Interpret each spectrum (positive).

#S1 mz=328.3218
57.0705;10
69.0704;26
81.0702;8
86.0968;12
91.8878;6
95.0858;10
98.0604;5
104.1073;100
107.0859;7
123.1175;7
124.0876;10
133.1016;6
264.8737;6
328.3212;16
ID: Ion formula C20H42NO2+; adduct and structure open. Observed at 383 s.
Peaks:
  57.0705 C4H9+
  69.0704 C5H9+
  81.0702 C6H9+
  86.0968 C5H12N+
  95.0858 C7H11+
  98.0604 C5H8NO+
  104.1073 C5H14NO+
  107.0859 C8H11+
  123.1175 C9H15+
  133.1016 C10H13+
  328.3212 precursor

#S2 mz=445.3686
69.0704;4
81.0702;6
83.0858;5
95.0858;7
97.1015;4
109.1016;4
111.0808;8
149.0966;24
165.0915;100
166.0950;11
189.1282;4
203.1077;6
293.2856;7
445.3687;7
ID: Ion C29H49O3+, likely [M+H]+ of C29H48O3; structure open. Observed at 383 s.
Peaks:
  81.0702 C6H9+
  83.0858 C6H11+
  95.0858 C7H11+
  97.1015 C7H13+
  109.1016 C8H13+
  111.0808 C7H11O+
  149.0966 C10H13O+
  165.0915 C10H13O2+
  203.1077 C13H15O2+
  293.2856 C20H37O+
  445.3687 precursor
Ranked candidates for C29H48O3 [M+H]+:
  6% Cc1c(C)c2c(c(C)c1O)CC(=O)C(C)(CCCC(C)CCCC(C)CCCC(C)C)O2
  3% Cc1c(C)c2c(c(C)c1O)CCC(C)(CCCC(C)CCCC(C)CCCC(C)C=O)O2 (in silico)
  3% Cc1c(C)c2c(c(C)c1O)CCC(C)(C(=O)CCC(C)CCCC(C)CCCC(C)C)O2 (in silico)
  88% not listed

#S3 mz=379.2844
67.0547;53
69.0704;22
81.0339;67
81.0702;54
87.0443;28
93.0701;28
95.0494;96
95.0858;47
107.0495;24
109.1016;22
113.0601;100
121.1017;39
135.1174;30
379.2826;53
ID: Not annotated. Observed at 388 s.

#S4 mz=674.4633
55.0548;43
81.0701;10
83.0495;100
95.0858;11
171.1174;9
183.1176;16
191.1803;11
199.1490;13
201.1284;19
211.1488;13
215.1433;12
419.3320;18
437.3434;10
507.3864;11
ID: Ion C39H64NO8+, likely [M+NH4]+ of C39H60O8; structure open. Observed at 390 s.
Peaks:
  55.0548 C4H7+
  81.0701 C6H9+
  83.0495 C5H7O+
  95.0858 C7H11+
  171.1174 C13H15+
  183.1176 C14H15+
  191.1803 C14H23+
  199.1490 C15H19+
  201.1284 C14H17O+
  211.1488 C16H19+
  215.1433 C15H19O+
  419.3320 C30H43O+
  437.3434 C30H45O2+
  507.3864 C34H51O3+
Ranked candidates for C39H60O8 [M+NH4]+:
  6% CC=CC(=O)OCC12C(O)CC3(C)C(=CCC4C5(C)CCC(O)C(C)(COC(=O)C(C)=CC)C5CCC43C)C1CC(C)(C)C(O)C2O
  5% CC=C(C)C(=O)OC1C(O)C(C)(C)CC2C3=CCC4C5(C)CCC(O)C(C)(C)C5CCC4(C)C3(C)CC(OC(C)=O)C21COC(C)=O
  5% CC=C(C)C(=O)OC1C(OC(C)=O)C2(CO)C(OC(C)=O)CC3(C)C(=CCC4C5(C)CCC(O)C(C)(C)C5CCC43C)C2CC1(C)C (in silico)
  3% CC=C(C)C(=O)OC1C(OC(=O)C(C)=CC)C2(CO)C(CC1(C)C)C1=CCC3C4(C)CCC(O)C(C)C4CCC3(C)C1(C)C(O)C2O
  81% not listed

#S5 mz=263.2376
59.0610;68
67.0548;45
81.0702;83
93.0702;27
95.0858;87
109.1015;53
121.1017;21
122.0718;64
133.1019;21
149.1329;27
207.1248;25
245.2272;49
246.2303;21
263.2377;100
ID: Ion formula C18H31O+; adduct and structure open. Observed at 399 s.
Peaks:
  67.0548 C5H7+
  81.0702 C6H9+
  93.0702 C7H9+
  95.0858 C7H11+
  109.1015 C8H13+
  121.1017 C9H13+
  133.1019 C10H13+
  149.1329 C11H17+
  245.2272 C18H29+
  263.2377 precursor

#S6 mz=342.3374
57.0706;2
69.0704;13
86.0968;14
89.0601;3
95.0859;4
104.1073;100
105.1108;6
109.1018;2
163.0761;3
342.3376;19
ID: Level 3: related to the [M+H]+ ion of Palmitoylethanolamide, CCCCCCCCCCCCCCCC(=O)NCCO, with +C3H6 (+42.0470 Da). (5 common, 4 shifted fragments) Formula C21H43NO2, [M+H]+. The link is tentative. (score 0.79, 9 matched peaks). Observed at 400 s.
Peaks:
  57.0706 C4H9+
  69.0704 C5H9+
  86.0968 C5H12N+
  95.0859 C7H11+
  104.1073 C5H14NO+
  109.1018 C8H13+
  342.3376 precursor

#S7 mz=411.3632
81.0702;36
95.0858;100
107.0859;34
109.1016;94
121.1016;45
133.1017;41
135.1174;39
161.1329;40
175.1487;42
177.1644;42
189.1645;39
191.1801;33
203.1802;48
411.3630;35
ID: Level 3: related to the [M+H-H2O]+ ion of Beta-Boswellic acid, CC1CCC2(C)CCC3(C)C(=CCC4C5(C)CCC(O)C(C)(C(=O)O)C5CCC43C)C2C1C, with -CO (-27.9949 Da). (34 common, 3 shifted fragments) That gives C29H47O+. The scaffold is a hypothesis. Observed at 401 s.
Peaks:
  81.0702 C6H9+
  95.0858 C7H11+
  107.0859 C8H11+
  109.1016 C8H13+
  121.1016 C9H13+
  133.1017 C10H13+
  135.1174 C10H15+
  161.1329 C12H17+
  175.1487 C13H19+
  177.1644 C13H21+
  189.1645 C14H21+
  191.1801 C14H23+
  203.1802 C15H23+
  411.3630 precursor

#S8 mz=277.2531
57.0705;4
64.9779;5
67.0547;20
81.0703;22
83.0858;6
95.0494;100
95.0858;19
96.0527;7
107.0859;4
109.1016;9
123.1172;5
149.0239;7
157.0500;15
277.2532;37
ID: Ion formula C19H33O+; adduct and structure open. Observed at 404 s.
Peaks:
  57.0705 C4H9+
  67.0547 C5H7+
  81.0703 C6H9+
  83.0858 C6H11+
  95.0494 C6H7O+
  95.0858 C7H11+
  107.0859 C8H11+
  109.1016 C8H13+
  123.1172 C9H15+
  277.2532 precursor
Ranked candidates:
  8% 1-(furan-2-yl)pentadecan-1-ol, CCCCCCCCCCCCCCC(O)c1ccco1 as [M+H-H2O]+
  6% 2-[(E)-pentadec-1-enyl]furan, CCCCCCCCCCCCCC=Cc1ccco1 as [M+H]+
  86% not listed

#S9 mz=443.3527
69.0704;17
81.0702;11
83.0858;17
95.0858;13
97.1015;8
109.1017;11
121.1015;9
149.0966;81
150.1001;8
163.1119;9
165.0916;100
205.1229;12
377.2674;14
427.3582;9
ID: Ion formula C29H47O3+; adduct and structure open. Likely class: Prenol lipids. Observed at 404 s.
Peaks:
  69.0704 C5H9+
  81.0702 C6H9+
  83.0858 C6H11+
  95.0858 C7H11+
  97.1015 C7H13+
  109.1017 C8H13+
  121.1015 C9H13+
  149.0966 C10H13O+
  163.1119 C11H15O+
  165.0916 C10H13O2+
  205.1229 C13H17O2+

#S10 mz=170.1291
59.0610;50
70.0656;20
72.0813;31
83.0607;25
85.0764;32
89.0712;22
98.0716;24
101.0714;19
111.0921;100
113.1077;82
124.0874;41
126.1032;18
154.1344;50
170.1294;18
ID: Ion formula C8H16N3O+; adduct and structure open. Observed at 405 s.
Peaks:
  59.0610 C2H7N2+
  70.0656 C4H8N+
  72.0813 C4H10N+
  83.0607 C4H7N2+
  85.0764 C4H9N2+
  89.0712 C3H9N2O+
  98.0716 C4H8N3+
  101.0714 C4H9N2O+
  111.0921 C6H11N2+
  113.1077 C6H13N2+
  124.0874 C6H10N3+
  126.1032 C6H12N3+
  170.1294 precursor

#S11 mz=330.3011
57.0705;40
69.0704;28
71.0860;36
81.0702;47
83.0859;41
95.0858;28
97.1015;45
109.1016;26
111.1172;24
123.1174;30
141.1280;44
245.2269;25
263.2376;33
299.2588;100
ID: Ion formula C19H40NO3+; adduct and structure open. Observed at 410 s.
Peaks:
  57.0705 C4H9+
  69.0704 C5H9+
  71.0860 C5H11+
  81.0702 C6H9+
  83.0859 C6H11+
  95.0858 C7H11+
  97.1015 C7H13+
  109.1016 C8H13+
  111.1172 C8H15+
  123.1174 C9H15+
  141.1280 C9H17O+
  245.2269 C18H29+
  263.2376 C18H31O+
  299.2588 C18H35O3+

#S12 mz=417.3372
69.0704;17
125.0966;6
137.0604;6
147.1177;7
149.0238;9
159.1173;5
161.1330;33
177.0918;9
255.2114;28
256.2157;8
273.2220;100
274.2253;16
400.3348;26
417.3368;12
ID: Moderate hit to Tigogenin, CC1CCC2(OC1)OC1CC3C4CCC5CC(O)CCC5(C)C4CCC3(C)C1C2C; C27H44O3 as [M+H]+. The formula is firmer than the structure. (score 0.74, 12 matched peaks). Observed at 412 s.
Peaks:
  69.0704 C5H9+
  125.0966 C8H13O+
  147.1177 C11H15+
  159.1173 C12H15+
  161.1330 C12H17+
  255.2114 C19H27+
  273.2220 C19H29O+
  417.3368 precursor

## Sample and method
Species: Homo sapiens
Mass spectrometer: Q Exactive
Study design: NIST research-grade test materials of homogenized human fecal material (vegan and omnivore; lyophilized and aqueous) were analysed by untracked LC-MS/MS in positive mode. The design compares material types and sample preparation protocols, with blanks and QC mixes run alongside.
Sample metadata: treatment: vegan diet; material: feces; material form: aqueous; method: Q Exactive, C18 reverse phase, positive mode; extract: methanol-water (1:1)
Data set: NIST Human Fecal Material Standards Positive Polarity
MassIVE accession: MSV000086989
